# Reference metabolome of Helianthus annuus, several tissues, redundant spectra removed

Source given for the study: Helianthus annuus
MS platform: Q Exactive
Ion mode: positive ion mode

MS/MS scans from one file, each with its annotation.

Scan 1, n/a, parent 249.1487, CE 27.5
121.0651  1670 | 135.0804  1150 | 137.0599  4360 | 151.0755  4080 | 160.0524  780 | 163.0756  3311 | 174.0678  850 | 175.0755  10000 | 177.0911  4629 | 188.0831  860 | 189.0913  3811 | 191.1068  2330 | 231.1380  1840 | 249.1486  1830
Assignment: Fragments: 177.0911 C11H13O2+, 175.0755 C11H11O2+. Ion formula C15H21O3+; adduct and structure open.

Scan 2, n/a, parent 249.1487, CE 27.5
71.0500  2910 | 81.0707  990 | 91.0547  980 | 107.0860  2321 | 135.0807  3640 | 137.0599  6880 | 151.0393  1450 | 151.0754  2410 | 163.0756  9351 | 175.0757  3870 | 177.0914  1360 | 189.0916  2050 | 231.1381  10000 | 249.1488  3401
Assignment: Main product ions: 231.1381 C15H19O2+, 163.0756 C10H11O2+, 137.0599 C8H9O2+. Ion formula C15H21O3+; adduct and structure open.

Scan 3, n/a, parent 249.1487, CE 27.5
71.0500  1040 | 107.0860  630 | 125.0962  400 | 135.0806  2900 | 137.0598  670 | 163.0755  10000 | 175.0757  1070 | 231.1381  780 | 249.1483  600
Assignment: Ion formula C15H21O3+; adduct and structure open.

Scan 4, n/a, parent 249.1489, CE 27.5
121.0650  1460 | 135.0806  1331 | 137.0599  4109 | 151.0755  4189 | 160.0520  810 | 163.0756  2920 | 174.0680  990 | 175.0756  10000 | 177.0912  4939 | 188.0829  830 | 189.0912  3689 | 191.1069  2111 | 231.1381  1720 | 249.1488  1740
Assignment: Ion formula C15H21O3+; adduct and structure open.

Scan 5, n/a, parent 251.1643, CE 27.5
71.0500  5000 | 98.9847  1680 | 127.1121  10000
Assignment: Fragment formulas: 127.1121 C8H15O+, 71.0500 C4H7O+. Ion C15H23O3+, likely [M+H]+ of C15H22O3; structure open.
Ranked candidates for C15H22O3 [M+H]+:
  6-(2,4-dihydroxy-5-methylphenyl)-2-methylheptan-3-one, Cc1cc(C(C)CCC(=O)C(C)C)c(O)cc1O, p=12%
  6-(2,6-dihydroxy-4-methylphenyl)-2-methylheptan-3-one, Cc1cc(O)c(C(C)CCC(=O)C(C)C)c(O)c1, p=4%
  other, p=84%

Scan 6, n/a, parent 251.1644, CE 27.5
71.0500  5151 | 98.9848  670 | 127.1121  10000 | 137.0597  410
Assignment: Fragments: 137.0597 C8H9O2+, 127.1121 C8H15O+, 71.0500 C4H7O+. Ion C15H23O3+, likely [M+H]+ of C15H22O3; structure open.
Ranked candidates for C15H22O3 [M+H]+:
  6-(2,4-dihydroxy-5-methylphenyl)-2-methylheptan-3-one, Cc1cc(C(C)CCC(=O)C(C)C)c(O)cc1O, p=12%
  6-(2,6-dihydroxy-4-methylphenyl)-2-methylheptan-3-one, Cc1cc(O)c(C(C)CCC(=O)C(C)C)c(O)c1, p=4%
  other, p=84%

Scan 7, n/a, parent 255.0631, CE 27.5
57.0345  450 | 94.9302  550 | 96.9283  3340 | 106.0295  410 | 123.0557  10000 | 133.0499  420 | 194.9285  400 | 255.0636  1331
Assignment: Unassigned.

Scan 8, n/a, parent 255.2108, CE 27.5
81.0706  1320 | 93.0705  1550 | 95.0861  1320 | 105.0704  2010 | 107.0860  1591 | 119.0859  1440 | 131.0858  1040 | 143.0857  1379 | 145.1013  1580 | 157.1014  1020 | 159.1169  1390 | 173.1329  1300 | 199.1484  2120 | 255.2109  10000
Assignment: Ion formula C19H27+; adduct and structure open.
Ranked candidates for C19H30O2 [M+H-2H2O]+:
  CC12C=CCC1C1C(O)CC3CC(O)CCC3(C)C1CC2, p=10%
  other, p=90%

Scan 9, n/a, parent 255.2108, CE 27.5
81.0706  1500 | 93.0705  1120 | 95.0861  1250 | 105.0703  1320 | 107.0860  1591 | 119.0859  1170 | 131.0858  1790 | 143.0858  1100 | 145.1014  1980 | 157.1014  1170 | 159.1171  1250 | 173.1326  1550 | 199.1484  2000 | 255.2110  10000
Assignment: Fragment formulas: 199.1484 C15H19+, 145.1014 C11H13+, 131.0858 C10H11+. Ion formula C19H27+; adduct and structure open.

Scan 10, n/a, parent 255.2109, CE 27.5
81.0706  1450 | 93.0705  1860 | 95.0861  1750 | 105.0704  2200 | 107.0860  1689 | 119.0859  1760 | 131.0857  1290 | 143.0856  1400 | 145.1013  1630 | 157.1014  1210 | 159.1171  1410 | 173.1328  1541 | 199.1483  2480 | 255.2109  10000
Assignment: Ion formula C19H27+; adduct and structure open.
Ranked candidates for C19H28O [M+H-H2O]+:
  CC(C=CC1=C(C)CCCC1(C)C)=CC=CC=CCO, p=7%
  C=C(C)C=CC=C(C)C=CC1=C(C)CC(O)CC1(C)C, p=7%
  other, p=86%

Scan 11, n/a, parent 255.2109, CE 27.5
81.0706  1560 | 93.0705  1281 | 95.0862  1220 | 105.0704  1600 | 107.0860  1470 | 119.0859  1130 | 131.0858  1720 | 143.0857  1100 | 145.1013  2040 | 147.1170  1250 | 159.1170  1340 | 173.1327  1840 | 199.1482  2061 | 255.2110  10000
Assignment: Fragment formulas: 199.1482 C15H19+, 173.1327 C13H17+, 145.1013 C11H13+, 131.0858 C10H11+. Ion formula C19H27+; adduct and structure open.

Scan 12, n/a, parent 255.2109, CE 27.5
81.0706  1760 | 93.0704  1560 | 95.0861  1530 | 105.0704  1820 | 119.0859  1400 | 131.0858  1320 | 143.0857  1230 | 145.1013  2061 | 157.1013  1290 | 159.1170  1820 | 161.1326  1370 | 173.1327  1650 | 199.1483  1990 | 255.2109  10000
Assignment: Fragments: 199.1483 C15H19+, 145.1013 C11H13+. Ion formula C19H27+; adduct and structure open.

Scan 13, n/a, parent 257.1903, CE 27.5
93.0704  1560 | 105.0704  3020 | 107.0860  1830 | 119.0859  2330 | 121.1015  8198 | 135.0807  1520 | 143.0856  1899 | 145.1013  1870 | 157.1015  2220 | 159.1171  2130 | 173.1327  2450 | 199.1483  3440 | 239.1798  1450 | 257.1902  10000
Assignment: Peaks explained: 199.1483 C15H19+, 121.1015 C9H13+. Ion formula C18H25O+; adduct and structure open.

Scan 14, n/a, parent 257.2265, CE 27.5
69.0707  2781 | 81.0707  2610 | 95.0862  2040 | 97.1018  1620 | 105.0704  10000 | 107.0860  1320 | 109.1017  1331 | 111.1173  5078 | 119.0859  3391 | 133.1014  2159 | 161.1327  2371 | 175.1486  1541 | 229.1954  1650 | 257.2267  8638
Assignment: Fragment formulas: 119.0859 C9H11+, 111.1173 C8H15+, 105.0704 C8H9+. Ion formula C19H29+; adduct and structure open.

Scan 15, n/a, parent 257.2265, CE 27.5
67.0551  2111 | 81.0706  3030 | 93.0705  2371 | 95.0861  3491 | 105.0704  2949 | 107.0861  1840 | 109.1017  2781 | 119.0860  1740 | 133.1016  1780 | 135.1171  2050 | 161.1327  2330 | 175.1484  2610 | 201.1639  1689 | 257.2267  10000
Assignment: Ion formula C19H29+; adduct and structure open.

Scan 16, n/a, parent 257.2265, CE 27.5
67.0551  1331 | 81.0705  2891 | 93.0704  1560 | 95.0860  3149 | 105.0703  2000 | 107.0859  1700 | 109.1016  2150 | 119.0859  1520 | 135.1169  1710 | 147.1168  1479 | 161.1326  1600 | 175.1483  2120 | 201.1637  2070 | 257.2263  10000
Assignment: Ion formula C19H29+; adduct and structure open.
Ranked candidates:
  Androstane-3,17-diol, CC12CCC3C(CCC4CC(O)CCC43C)C1CCC2O as [M+H-2H2O]+, p=17%
  CC12CCCC1C1CC=C3CC(O)CCC3(C)C1CC2 as [M+H-H2O]+, p=9%
  CC12CCCC=C1CCC1C2CCC2(C)C(O)CCC12 as [M+H-H2O]+, p=9%
  other, p=65%

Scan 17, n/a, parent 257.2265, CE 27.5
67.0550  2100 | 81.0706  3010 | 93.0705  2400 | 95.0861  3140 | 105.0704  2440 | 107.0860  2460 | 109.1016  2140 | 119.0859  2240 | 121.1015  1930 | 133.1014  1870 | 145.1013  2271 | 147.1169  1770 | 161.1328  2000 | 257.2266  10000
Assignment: Ion formula C19H29+; adduct and structure open.

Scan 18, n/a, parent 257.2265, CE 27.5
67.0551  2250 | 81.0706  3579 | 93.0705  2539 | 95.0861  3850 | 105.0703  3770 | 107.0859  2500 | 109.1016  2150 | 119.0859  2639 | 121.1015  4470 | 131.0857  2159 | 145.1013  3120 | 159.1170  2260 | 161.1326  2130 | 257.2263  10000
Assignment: Ion formula C19H29+; adduct and structure open.

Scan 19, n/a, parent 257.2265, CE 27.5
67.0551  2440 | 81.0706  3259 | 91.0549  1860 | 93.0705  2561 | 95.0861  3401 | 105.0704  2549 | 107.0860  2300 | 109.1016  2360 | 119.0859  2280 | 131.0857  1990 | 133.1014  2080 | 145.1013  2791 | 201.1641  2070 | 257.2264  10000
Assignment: Ion formula C19H29+; adduct and structure open.
Ranked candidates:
  Androstane-3,17-diol, CC12CCC3C(CCC4CC(O)CCC43C)C1CCC2O as [M+H-2H2O]+, p=16%
  CC12CCCC1C1CC=C3CC(O)CCC3(C)C1CC2 as [M+H-H2O]+, p=9%
  CC12CCCC=C1CCC1C2CCC2(C)C(O)CCC12 as [M+H-H2O]+, p=9%
  other, p=66%

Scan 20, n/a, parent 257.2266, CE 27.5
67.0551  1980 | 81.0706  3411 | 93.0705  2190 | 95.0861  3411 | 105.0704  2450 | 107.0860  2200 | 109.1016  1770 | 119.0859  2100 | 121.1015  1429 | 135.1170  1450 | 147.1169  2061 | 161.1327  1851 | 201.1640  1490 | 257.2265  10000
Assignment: Ion formula C19H29+; adduct and structure open.

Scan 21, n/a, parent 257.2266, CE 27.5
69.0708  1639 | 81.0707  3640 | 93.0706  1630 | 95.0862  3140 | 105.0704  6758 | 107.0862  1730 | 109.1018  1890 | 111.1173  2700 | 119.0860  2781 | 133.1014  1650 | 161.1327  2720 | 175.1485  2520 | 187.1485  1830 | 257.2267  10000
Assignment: Fragments: 105.0704 C8H9+, 95.0862 C7H11+, 81.0707 C6H9+. Ion formula C19H29+; adduct and structure open.

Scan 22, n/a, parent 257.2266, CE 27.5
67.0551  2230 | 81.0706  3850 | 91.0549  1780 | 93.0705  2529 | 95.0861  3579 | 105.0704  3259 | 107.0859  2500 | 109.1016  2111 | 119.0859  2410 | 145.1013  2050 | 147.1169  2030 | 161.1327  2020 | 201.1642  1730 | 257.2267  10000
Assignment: Ion formula C19H29+; adduct and structure open.
Ranked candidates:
  Androstane-3,17-diol, CC12CCC3C(CCC4CC(O)CCC43C)C1CCC2O as [M+H-2H2O]+, p=16%
  CC12CCCC1C1CC=C3CC(O)CCC3(C)C1CC2 as [M+H-H2O]+, p=9%
  CC12CCCC=C1CCC1C2CCC2(C)C(O)CCC12 as [M+H-H2O]+, p=9%
  other, p=66%

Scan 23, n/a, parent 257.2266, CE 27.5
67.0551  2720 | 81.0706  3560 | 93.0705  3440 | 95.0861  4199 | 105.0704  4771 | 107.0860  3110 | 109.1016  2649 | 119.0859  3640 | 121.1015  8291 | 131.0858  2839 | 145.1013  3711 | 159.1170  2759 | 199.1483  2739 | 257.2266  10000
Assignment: Ion formula C19H29+; adduct and structure open.

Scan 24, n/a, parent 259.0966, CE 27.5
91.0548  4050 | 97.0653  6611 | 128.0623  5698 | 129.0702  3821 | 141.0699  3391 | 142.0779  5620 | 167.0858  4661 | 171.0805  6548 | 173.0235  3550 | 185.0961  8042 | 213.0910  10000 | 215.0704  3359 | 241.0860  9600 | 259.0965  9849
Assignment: Ion formula C15H15O4+; adduct and structure open.

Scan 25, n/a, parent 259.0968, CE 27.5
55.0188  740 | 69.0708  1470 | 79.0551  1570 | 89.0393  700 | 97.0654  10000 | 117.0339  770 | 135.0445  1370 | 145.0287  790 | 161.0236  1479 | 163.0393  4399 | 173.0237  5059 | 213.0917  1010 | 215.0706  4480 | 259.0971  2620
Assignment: Ion formula C15H15O4+; adduct and structure open.

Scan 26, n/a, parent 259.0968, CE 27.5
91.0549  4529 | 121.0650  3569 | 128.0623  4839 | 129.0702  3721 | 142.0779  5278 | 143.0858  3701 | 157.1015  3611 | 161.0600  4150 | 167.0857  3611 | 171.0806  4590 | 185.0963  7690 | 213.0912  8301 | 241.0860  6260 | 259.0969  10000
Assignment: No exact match. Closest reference: Psilostachyin B, C=C1C(=O)OC2C1CCC(C)=C1CCC(=O)OC12C ([M+H-H2O]+ 245.1172), shifted by +13.9793 (+O -H2). That gives C15H15O4+. Treat the relationship as a lead only.

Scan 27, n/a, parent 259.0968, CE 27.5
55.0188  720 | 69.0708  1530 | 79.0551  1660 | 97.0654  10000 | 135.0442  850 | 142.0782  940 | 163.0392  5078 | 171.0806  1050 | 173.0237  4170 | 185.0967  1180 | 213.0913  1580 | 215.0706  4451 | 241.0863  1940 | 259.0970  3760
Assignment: Fragments: 241.0863 C15H13O3+, 215.0706 C13H11O3+, 163.0392 C9H7O3+, 97.0654 C6H9O+. Ion formula C15H15O4+; adduct and structure open.

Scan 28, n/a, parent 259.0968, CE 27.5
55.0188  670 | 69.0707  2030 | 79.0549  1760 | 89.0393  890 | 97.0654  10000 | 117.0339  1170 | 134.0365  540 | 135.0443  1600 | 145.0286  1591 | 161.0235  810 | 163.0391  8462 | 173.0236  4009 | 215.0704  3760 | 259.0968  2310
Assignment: Main product ions: 215.0704 C13H11O3+, 163.0391 C9H7O3+, 97.0654 C6H9O+, 69.0707 C5H9+. Ion formula C15H15O4+; adduct and structure open.

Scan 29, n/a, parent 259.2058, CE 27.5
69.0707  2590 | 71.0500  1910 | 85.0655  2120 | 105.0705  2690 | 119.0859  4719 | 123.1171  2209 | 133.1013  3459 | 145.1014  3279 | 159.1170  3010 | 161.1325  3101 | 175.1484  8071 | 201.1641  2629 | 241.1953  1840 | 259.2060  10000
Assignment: Ion formula C18H27O+; adduct and structure open.

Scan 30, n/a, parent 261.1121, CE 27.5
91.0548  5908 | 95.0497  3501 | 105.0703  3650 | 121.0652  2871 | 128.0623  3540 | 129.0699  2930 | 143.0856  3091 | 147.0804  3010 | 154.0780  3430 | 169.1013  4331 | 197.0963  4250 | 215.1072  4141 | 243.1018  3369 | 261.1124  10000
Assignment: Ion formula C15H17O4+; adduct and structure open.
